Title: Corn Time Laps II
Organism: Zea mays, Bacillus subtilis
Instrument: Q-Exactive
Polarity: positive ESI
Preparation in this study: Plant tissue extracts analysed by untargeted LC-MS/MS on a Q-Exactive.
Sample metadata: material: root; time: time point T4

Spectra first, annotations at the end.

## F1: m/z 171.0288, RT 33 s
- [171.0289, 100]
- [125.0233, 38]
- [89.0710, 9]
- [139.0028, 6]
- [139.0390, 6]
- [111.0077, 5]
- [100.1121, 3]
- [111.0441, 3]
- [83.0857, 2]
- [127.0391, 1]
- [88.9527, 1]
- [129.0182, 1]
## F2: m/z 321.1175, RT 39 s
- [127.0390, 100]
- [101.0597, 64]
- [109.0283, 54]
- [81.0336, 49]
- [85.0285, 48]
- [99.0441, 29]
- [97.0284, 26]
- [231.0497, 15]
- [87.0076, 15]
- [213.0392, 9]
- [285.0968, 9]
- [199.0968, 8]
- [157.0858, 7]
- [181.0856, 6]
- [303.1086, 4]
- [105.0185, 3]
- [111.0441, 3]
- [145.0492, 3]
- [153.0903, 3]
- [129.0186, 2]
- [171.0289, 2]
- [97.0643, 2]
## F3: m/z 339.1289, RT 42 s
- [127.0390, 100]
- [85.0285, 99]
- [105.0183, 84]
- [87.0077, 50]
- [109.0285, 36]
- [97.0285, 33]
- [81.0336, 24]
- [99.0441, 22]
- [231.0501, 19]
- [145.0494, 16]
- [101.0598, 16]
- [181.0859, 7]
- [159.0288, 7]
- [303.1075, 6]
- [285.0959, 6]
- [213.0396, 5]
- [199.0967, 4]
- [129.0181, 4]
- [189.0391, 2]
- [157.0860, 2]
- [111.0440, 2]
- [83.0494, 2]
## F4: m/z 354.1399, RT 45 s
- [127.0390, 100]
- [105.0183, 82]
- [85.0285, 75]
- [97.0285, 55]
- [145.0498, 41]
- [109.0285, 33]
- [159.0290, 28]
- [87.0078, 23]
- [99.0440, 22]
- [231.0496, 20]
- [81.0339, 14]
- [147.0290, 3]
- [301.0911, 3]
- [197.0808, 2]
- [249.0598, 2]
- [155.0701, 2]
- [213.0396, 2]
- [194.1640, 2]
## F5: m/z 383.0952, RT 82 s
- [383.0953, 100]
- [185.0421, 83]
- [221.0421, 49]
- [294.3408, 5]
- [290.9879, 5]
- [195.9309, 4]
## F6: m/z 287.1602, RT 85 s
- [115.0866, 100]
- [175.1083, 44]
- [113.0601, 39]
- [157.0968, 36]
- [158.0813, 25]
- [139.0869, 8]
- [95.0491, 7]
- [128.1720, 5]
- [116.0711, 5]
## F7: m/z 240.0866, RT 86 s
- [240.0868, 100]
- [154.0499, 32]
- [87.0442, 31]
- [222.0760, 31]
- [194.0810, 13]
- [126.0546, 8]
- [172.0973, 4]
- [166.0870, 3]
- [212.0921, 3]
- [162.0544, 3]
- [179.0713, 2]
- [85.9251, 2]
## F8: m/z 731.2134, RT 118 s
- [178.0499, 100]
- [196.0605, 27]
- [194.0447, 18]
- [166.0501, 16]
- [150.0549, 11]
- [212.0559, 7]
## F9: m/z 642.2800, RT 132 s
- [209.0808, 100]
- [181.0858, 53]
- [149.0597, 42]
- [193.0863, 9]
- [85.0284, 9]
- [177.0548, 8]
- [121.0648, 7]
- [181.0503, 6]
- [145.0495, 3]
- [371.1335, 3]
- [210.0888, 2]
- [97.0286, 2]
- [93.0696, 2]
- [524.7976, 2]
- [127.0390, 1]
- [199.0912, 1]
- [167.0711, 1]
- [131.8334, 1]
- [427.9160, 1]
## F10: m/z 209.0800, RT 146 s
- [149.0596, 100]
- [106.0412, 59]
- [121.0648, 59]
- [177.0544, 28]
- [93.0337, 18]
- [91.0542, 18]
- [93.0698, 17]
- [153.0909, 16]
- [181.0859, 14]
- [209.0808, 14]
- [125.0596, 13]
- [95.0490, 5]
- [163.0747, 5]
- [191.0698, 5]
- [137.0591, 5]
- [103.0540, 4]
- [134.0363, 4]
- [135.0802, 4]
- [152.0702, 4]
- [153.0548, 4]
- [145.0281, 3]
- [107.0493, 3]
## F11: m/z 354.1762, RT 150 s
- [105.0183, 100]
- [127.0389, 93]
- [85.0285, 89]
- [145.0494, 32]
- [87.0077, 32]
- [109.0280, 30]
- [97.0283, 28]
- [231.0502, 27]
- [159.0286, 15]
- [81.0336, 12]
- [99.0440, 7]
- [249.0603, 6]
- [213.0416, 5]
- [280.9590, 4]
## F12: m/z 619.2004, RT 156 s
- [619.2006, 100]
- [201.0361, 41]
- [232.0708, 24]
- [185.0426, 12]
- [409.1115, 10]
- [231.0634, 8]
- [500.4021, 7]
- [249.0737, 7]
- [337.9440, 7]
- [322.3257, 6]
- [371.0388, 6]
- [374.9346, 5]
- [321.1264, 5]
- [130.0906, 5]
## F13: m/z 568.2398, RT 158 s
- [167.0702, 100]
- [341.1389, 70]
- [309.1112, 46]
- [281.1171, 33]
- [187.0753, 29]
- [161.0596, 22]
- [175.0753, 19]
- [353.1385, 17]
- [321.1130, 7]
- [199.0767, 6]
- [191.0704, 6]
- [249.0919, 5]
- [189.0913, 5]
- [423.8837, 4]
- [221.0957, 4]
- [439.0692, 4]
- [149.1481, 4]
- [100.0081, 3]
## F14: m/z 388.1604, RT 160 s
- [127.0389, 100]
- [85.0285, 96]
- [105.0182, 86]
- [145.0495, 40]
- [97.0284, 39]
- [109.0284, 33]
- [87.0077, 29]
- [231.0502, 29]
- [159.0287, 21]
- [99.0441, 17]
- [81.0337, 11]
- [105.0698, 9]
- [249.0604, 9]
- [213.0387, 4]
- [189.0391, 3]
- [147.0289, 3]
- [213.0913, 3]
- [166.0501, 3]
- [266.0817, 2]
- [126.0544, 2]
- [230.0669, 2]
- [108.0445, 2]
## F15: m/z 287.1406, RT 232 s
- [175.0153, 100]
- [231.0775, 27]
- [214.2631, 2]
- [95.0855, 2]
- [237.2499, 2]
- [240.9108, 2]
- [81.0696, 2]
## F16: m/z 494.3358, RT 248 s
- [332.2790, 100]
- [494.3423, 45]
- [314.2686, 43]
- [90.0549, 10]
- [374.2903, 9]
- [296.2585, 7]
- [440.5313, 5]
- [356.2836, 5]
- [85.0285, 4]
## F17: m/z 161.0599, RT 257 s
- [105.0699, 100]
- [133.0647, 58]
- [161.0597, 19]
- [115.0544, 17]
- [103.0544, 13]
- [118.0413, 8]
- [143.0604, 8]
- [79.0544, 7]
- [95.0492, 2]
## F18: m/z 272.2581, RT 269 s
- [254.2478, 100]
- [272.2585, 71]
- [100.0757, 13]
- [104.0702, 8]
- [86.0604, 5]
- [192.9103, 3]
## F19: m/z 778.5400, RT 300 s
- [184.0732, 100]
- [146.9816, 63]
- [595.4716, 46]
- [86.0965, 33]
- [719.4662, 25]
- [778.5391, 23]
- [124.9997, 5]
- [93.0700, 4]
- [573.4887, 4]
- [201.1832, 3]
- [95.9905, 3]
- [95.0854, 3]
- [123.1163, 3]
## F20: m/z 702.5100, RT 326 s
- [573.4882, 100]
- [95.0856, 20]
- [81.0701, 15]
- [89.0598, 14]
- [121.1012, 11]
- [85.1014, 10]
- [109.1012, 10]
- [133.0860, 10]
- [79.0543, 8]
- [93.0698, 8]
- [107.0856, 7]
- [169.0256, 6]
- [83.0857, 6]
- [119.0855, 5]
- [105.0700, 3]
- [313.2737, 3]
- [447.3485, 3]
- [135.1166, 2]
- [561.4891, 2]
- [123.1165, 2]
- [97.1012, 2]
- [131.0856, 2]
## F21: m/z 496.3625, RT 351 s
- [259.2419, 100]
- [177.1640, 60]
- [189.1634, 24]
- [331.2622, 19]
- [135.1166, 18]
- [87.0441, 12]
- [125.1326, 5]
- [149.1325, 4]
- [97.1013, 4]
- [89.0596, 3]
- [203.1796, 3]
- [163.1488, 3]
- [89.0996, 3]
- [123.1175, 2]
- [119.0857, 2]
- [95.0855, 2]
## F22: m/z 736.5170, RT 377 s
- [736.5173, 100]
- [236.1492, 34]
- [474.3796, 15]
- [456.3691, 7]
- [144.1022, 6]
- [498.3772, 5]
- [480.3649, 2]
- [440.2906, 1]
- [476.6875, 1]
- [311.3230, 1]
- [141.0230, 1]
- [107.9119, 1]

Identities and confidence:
F1 (171.0288): Composition C7H7O5+; not identified further. Confidence 1.00.
Annotated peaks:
171.0289 = precursor
125.0233 = C6H5O3+ (CH2O2 lost)
111.0077 = C5H3O3+ (C2H4O2 lost)
F2 (321.1175): Composition C13H21O9+; not identified further. Confidence 0.99.
Annotated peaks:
285.0968 = C13H17O7+ (2 H2O lost)
231.0497 = C9H11O7+ (C4H10O2 lost)
199.0968 = C10H15O4+ (C3H6O5 lost)
181.0856 = C10H13O3+ (C3H8O6 lost)
157.0858 = C8H13O3+ (C5H8O6 lost)
127.0390 = C6H7O3+ (C7H14O6 lost)
109.0283 = C6H5O2+
101.0597 = C5H9O2+
99.0441 = C5H7O2+
97.0284 = C5H5O2+
87.0076 = C3H3O3+
85.0285 = C4H5O2+
81.0336 = C5H5O+
F3 (339.1289): C13H23O10+; most likely C13H22O10 as [M+H]+. No structure assigned.
Annotated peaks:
303.1075 = C13H19O8+ (2 H2O lost)
285.0959 = C13H17O7+ (3 H2O lost)
199.0967 = C10H15O4+ (C3H8O6 lost)
181.0859 = C10H13O3+ (C3H10O7 lost)
159.0288 = C6H7O5+ (C7H16O5 lost)
145.0494 = C6H9O4+ (C7H14O6 lost)
129.0181 = C5H5O4+
127.0390 = C6H7O3+
109.0285 = C6H5O2+
105.0183 = C3H5O4+
101.0598 = C5H9O2+
99.0441 = C5H7O2+
97.0285 = C5H5O2+
87.0077 = C3H3O3+
85.0285 = C4H5O2+
81.0336 = C5H5O+
F4 (354.1399): C13H24NO10+; most likely C13H20O10 as [M+NH4]+. No structure assigned. Confidence 0.99.
Annotated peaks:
159.0290 = C6H7O5+ (C7H17NO5 lost)
145.0498 = C6H9O4+
127.0390 = C6H7O3+
109.0285 = C6H5O2+
105.0183 = C3H5O4+
99.0440 = C5H7O2+
97.0285 = C5H5O2+
87.0078 = C3H3O3+
85.0285 = C4H5O2+
81.0339 = C5H5O+
F5 (383.0952): Composition C15H20NaO10+; not identified further.
Candidates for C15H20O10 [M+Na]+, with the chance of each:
Benzoic acid + 1O, 2MeO, O-Hex, COc1cc(C(=O)OC2OC(CO)C(O)C(O)C2O)cc(OC)c1O (0.22)
Glucosyringic acid, COc1cc(C(=O)O)cc(OC)c1OC1OC(CO)C(O)C(O)C1O (0.08)
COc1cc(C(=O)OC2OC(CO)C(O)C(O)C2O)cc(O)c1OC (0.07)
COc1cc(C(=O)O)cc(CO)c1OC1OC(CO)C(O)C(O)C1O (0.05)
COc1cc(OC)c(OC2OC(CO)C(O)C(O)C2O)c(C(=O)O)c1 (0.03)
none of these (0.55)
Annotated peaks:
383.0953 = precursor
221.0421 = C9H10NaO5+ (C6H10O5 lost)
185.0421 = C6H10NaO5+ (C9H10O5 lost)
F6 (287.1602): C13H23N2O5+; most likely C13H22N2O5 as [M+H]+. No structure assigned. Likely class: Carboxylic acids and derivatives.
Candidates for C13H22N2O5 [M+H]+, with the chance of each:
CC(=O)NC(CCCNC(=O)C=C(C)CCO)C(=O)O (in silico) (0.16)
CC(=O)CCCC(=O)NCCCC(NC(C)=O)C(=O)O (in silico) (0.03)
none of these (0.81)
Annotated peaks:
175.1083 = C7H15N2O3+ (C6H8O2 lost)
158.0813 = C7H12NO3+ (C6H11NO2 lost)
157.0968 = C7H13N2O2+ (C6H10O3 lost)
139.0869 = C7H11N2O+ (C6H12O4 lost)
116.0711 = C5H10NO2+ (C8H13NO3 lost)
115.0866 = C5H11N2O+ (C8H12O4 lost)
113.0601 = C6H9O2+ (C7H14N2O3 lost)
95.0491 = C6H7O+ (C7H16N2O4 lost)
F7 (240.0866): C11H14NO5+; most likely C11H13NO5 as [M+H]+. No structure assigned. Confidence 0.86.
Annotated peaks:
240.0868 = precursor
222.0760 = C11H12NO4+ (H2O lost)
212.0921 = C10H14NO4+ (CO lost)
194.0810 = C10H12NO3+ (CH2O2 lost)
179.0713 = C10H11O3+ (CH3NO2 lost)
166.0870 = C9H12NO2+ (C2H2O3 lost)
162.0544 = C9H8NO2+ (C2H6O3 lost)
154.0499 = C7H8NO3+ (C4H6O2 lost)
126.0546 = C6H8NO2+ (C5H6O3 lost)
87.0442 = C4H7O2+ (C7H7NO3 lost)
F8 (731.2134): C25H39N4O21+ fits the precursor and fragments; [M+H]+ of C25H38N4O21. Structure not assigned.
Annotated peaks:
212.0559 = C9H10NO5+
196.0605 = C9H10NO4+
194.0447 = C9H8NO4+
178.0499 = C9H8NO3+
166.0501 = C8H8NO3+
150.0549 = C8H8NO2+
F9 (642.2800): C30H44NO14+; most likely C30H40O14 as [M+NH4]+. No structure assigned. Confidence 0.99.
Annotated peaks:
209.0808 = C11H13O4+
193.0863 = C11H13O3+
181.0858 = C10H13O3+
181.0503 = C9H9O4+
177.0548 = C10H9O3+
149.0597 = C9H9O2+
121.0648 = C8H9O+
85.0284 = C4H5O2+
F10 (209.0800): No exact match. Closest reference: Vanylglycol, COc1cc(C(O)CO)ccc1O ([M+H-H2O]+ 167.0703), shifted by +42.0106 (+C2H2O). (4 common, 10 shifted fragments) That gives C11H13O4+. The link is tentative.
Annotated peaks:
209.0808 = precursor
191.0698 = C11H11O3+ (H2O lost)
177.0544 = C10H9O3+ (CH4O lost)
163.0747 = C10H11O2+ (CH2O2 lost)
153.0548 = C8H9O3+ (C3H4O lost)
149.0596 = C9H9O2+ (C2H4O2 lost)
137.0591 = C8H9O2+ (C3H4O2 lost)
125.0596 = C7H9O2+ (C4H4O2 lost)
121.0648 = C8H9O+ (C3H4O3 lost)
107.0493 = C7H7O+ (C4H6O3 lost)
106.0412 = C7H6O+•
95.0490 = C6H7O+ (C5H6O3 lost)
93.0337 = C6H5O+ (C5H8O3 lost)
91.0542 = C7H7+ (C4H6O4 lost)
F11 (354.1762): C14H28NO9+; most likely C14H24O9 as [M+NH4]+. No structure assigned. Likely class: Fatty Acyls.
Candidates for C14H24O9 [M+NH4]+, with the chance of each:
CC(C)CCOC1OC(COC(=O)CC(=O)O)C(O)C(O)C1O (in silico) (0.07)
CCCCCOC1OC(COC(=O)CC(=O)O)C(O)C(O)C1O (in silico) (0.05)
none of these (0.88)
Annotated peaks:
159.0286 = C6H7O5+ (C8H21NO4 lost)
145.0494 = C6H9O4+
127.0389 = C6H7O3+
109.0280 = C6H5O2+
105.0183 = C3H5O4+
99.0440 = C5H7O2+
97.0283 = C5H5O2+
87.0077 = C3H3O3+
85.0285 = C4H5O2+
81.0336 = C5H5O+
F12 (619.2004): C28H36NaO14+; most likely C28H36O14 as [M+Na]+. No structure assigned. Confidence 0.92.
Candidates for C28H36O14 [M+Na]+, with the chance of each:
COc1cc(C=CCO)cc(OC)c1OC(CO)C(=O)c1cc(OC)c(OC2OC(CO)C(O)C(O)C2O)c(OC)c1 (in silico) (0.12)
none of these (0.88)
Annotated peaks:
619.2006 = precursor
371.0388 = C16H12NaO9+
249.0737 = C11H14NaO5+
232.0708 = C11H13NaO4+•
231.0634 = C11H12NaO4+
201.0361 = C6H10NaO6+
185.0426 = C6H10NaO5+
F13 (568.2398): C27H38NO12+; most likely C27H34O12 as [M+NH4]+. No structure assigned. Likely class: 2-arylbenzofuran flavonoids.
Candidates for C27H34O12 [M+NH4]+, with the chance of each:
COc1cc(C2Oc3c(OC)cc(C=CCOC4OC(CO)C(O)C(O)C4O)cc3C2CO)cc(OC)c1O (in silico) (0.13)
Scorzonoside, COc1cc(C2Oc3c(OC)cc(C=CCO)cc3C2CO)cc(OC)c1OC1OC(CO)C(O)C(O)C1O (0.07)
none of these (0.80)
Annotated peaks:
341.1389 = C20H21O5+
309.1112 = C19H17O4+
281.1171 = C18H17O3+
249.0919 = C17H13O2+
221.0957 = C16H13O+
191.0704 = C11H11O3+
189.0913 = C12H13O2+
187.0753 = C12H11O2+
175.0753 = C11H11O2+
167.0702 = C9H11O3+
161.0596 = C10H9O2+
F14 (388.1604): C17H26NO9+; most likely C17H22O9 as [M+NH4]+. No structure assigned. Likely class: Organooxygen compounds.
Candidates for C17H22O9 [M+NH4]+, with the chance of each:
O=C(O)CC(=O)OCC1OC(OCCc2ccccc2)C(O)C(O)C1O (in silico) (0.15)
none of these (0.85)
Annotated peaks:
249.0604 = C9H13O8+ (C8H13NO lost)
231.0502 = C9H11O7+ (C8H15NO2 lost)
159.0287 = C6H7O5+
145.0495 = C6H9O4+
127.0389 = C6H7O3+
109.0284 = C6H5O2+
105.0698 = C8H9+
105.0182 = C3H5O4+
99.0441 = C5H7O2+
97.0284 = C5H5O2+
87.0077 = C3H3O3+
85.0285 = C4H5O2+
81.0337 = C5H5O+
F15 (287.1406): C14H24O4P+; most likely C14H23O4P as [M+H]+. No structure assigned. Confidence 0.97.
Candidates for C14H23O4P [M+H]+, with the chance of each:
(2,4-ditert-butylphenyl) dihydrogen phosphate, CC(C)(C)c1ccc(OP(=O)(O)O)c(C(C)(C)C)c1 (0.30)
(3,5-ditert-butylphenyl) dihydrogen phosphate, CC(C)(C)c1cc(OP(=O)(O)O)cc(C(C)(C)C)c1 (0.20)
none of these (0.50)
Annotated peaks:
231.0775 = C10H16O4P+ (C4H8 lost)
175.0153 = C6H8O4P+ (C8H16 lost)
F16 (494.3358): C24H48NO9+; most likely C24H47NO9 as [M+H]+. No structure assigned. Confidence 0.97.
Annotated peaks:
374.2903 = C20H40NO5+ (C4H8O4 lost)
332.2790 = C18H38NO4+ (C6H10O5 lost)
314.2686 = C18H36NO3+ (C6H12O6 lost)
296.2585 = C18H34NO2+ (C6H14O7 lost)
90.0549 = C3H8NO2+
F17 (161.0599): Composition C10H9O2+; not identified further. Confidence 1.00.
Candidates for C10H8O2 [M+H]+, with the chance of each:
Viburtinal, Cc1cocc2c(C=O)ccc1-2 (0.09)
3-methyl-1-benzofuran-7-carbaldehyde, Cc1coc2c(C=O)cccc12 (0.04)
none of these (0.87)
Annotated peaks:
161.0597 = precursor
133.0647 = C9H9O+ (CO lost)
115.0544 = C9H7+ (CH2O2 lost)
105.0699 = C8H9+ (C2O2 lost)
103.0544 = C8H7+ (C2H2O2 lost)
79.0544 = C6H7+ (C4H2O2 lost)
F18 (272.2581): C16H34NO2+; most likely C16H33NO2 as [M+H]+. No structure assigned.
Annotated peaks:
272.2585 = precursor
254.2478 = C16H32NO+ (H2O lost)
104.0702 = C4H10NO2+ (C12H24 lost)
100.0757 = C5H10NO+ (C11H24O lost)
86.0604 = C4H8NO+ (C12H26O lost)
F19 (778.5400): Composition C42H78NNaO8P+; not identified further. Likely class: Glycerophospholipids. Confidence 0.97.
Annotated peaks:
778.5391 = precursor
719.4662 = C39H69NaO8P+ (C3H9N lost)
573.4887 = C37H65O4+
146.9816 = C2H5NaO4P+
93.0700 = C7H9+
86.0965 = C5H12N+
F20 (702.5100): Composition C38H73NO8P+; not identified further. Likely class: Glycerophospholipids. Confidence 0.99.
Annotated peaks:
573.4882 = C37H65O4+ (CH8NO4P lost)
169.0256 = C4H10O5P+
121.1012 = C9H13+
119.0855 = C9H11+
109.1012 = C8H13+
107.0856 = C8H11+
95.0856 = C7H11+
93.0698 = C7H9+
85.1014 = C6H13+
83.0857 = C6H11+
81.0701 = C6H9+
79.0543 = C6H7+
F21 (496.3625): C28H50NO6+; most likely C28H46O6 as [M+NH4]+. No structure assigned. Likely class: Prenol lipids.
Annotated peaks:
331.2622 = C22H35O2+ (C6H15NO4 lost)
259.2419 = C19H31+
189.1634 = C14H21+
177.1640 = C13H21+
149.1325 = C11H17+
135.1166 = C10H15+
125.1326 = C9H17+
87.0441 = C4H7O2+
F22 (736.5170): Level 3: DGTS 35:9 | C45H69NO7 | [M+H]+. Sum composition; the individual chains are not resolved.
Annotated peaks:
736.5173 = precursor
498.3772 = C28H52NO6+
474.3796 = C26H52NO6+
456.3691 = C26H50NO5+
236.1492 = C10H22NO5+
144.1022 = C7H14NO2+
